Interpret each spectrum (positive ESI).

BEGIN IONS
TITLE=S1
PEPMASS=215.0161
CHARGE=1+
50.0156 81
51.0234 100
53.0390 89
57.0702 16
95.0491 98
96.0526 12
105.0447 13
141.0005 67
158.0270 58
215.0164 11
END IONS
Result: C12H7O2S+ fits the precursor and fragments; [M+H]+ of C12H6O2S. Structure not assigned. RT 1.4 min.
Peak assignments: m/z 50.0156 C4H2+• | m/z 51.0234 C4H3+ | m/z 215.0164 C12H7O2S+ precursor

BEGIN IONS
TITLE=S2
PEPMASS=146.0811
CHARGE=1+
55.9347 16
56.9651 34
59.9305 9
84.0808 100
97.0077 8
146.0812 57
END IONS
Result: Composition C6H12NO3+; not identified further. Another ion of the same compound would help confirm this. (p = 0.93). RT 1.8 min.
Peak assignments: m/z 84.0808 C5H10N+ (loss of CH2O3) | m/z 146.0812 C6H12NO3+ precursor

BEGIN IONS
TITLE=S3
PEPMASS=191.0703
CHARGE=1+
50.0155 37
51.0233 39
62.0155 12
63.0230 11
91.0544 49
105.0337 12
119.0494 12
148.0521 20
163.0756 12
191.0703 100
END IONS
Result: Composition C11H11O3+; not identified further. (p = 1.00). RT 8.8 min.
Peak assignments: m/z 50.0155 C4H2+• | m/z 51.0233 C4H3+ | m/z 63.0230 C5H3+ | m/z 91.0544 C7H7+ | m/z 105.0337 C7H5O+ (loss of C4H6O2) | m/z 119.0494 C8H7O+ (loss of C3H4O2) | m/z 148.0521 C9H8O2+• | m/z 163.0756 C10H11O2+ (loss of CO) | m/z 191.0703 C11H11O3+ precursor

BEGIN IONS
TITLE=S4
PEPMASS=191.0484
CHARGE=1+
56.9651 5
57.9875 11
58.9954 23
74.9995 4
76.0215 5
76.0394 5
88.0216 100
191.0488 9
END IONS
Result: Composition C6H11N2O3S+; not identified further. (p = 1.00). RT 1.6 min.
Peak assignments: m/z 58.9954 C2H3S+ | m/z 76.0215 C2H6NS+ | m/z 76.0394 C2H6NO2+ | m/z 88.0216 C3H6NS+ | m/z 191.0488 C6H11N2O3S+ precursor

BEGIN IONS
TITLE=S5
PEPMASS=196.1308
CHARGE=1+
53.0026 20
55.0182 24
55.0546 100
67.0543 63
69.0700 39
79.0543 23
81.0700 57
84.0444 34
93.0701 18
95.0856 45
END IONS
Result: Composition C9H19NNaO2+; not identified further. Another ion of the same compound would help confirm this. (p = 0.94). RT 6.0 min.
Peak assignments: m/z 53.0026 C3HO+ | m/z 55.0182 C3H3O+ | m/z 55.0546 C4H7+ | m/z 67.0543 C5H7+ | m/z 69.0700 C5H9+ | m/z 79.0543 C6H7+ | m/z 81.0700 C6H9+ | m/z 84.0444 C4H6NO+ | m/z 93.0701 C7H9+ | m/z 95.0856 C7H11+

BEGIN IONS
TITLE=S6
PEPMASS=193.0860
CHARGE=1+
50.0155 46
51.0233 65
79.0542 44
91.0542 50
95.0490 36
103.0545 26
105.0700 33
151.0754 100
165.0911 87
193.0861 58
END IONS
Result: Composition C11H13O3+; not identified further. (p = 0.99). RT 8.2 min.
Peak assignments: m/z 50.0155 C4H2+• | m/z 51.0233 C4H3+ | m/z 79.0542 C6H7+ | m/z 91.0542 C7H7+ | m/z 95.0490 C6H7O+ (loss of C5H6O2) | m/z 103.0545 C8H7+ (loss of C3H6O3) | m/z 105.0700 C8H9+ (loss of C3H4O3) | m/z 151.0754 C9H11O2+ (loss of C2H2O) | m/z 165.0911 C10H13O2+ (loss of CO) | m/z 193.0861 C11H13O3+ precursor

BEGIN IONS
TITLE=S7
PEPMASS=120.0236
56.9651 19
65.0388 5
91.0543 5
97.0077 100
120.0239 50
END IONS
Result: Unknown. RT 2.7 min.

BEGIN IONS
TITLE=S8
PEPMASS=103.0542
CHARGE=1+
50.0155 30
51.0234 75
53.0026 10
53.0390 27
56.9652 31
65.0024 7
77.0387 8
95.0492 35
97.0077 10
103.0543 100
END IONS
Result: Composition C8H7+; not identified further. May be an in-source fragment. (p = 0.98). RT 3.1 min.
Peak assignments: m/z 50.0155 C4H2+• | m/z 51.0234 C4H3+ (loss of C4H4) | m/z 53.0390 C4H5+ (loss of C4H2) | m/z 77.0387 C6H5+ (loss of C2H2) | m/z 103.0543 C8H7+ precursor

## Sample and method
Source: Homo sapiens
Mass spectrometer: Q Exactive
Clinical group: first episode psychosis
Material: plasma
Study: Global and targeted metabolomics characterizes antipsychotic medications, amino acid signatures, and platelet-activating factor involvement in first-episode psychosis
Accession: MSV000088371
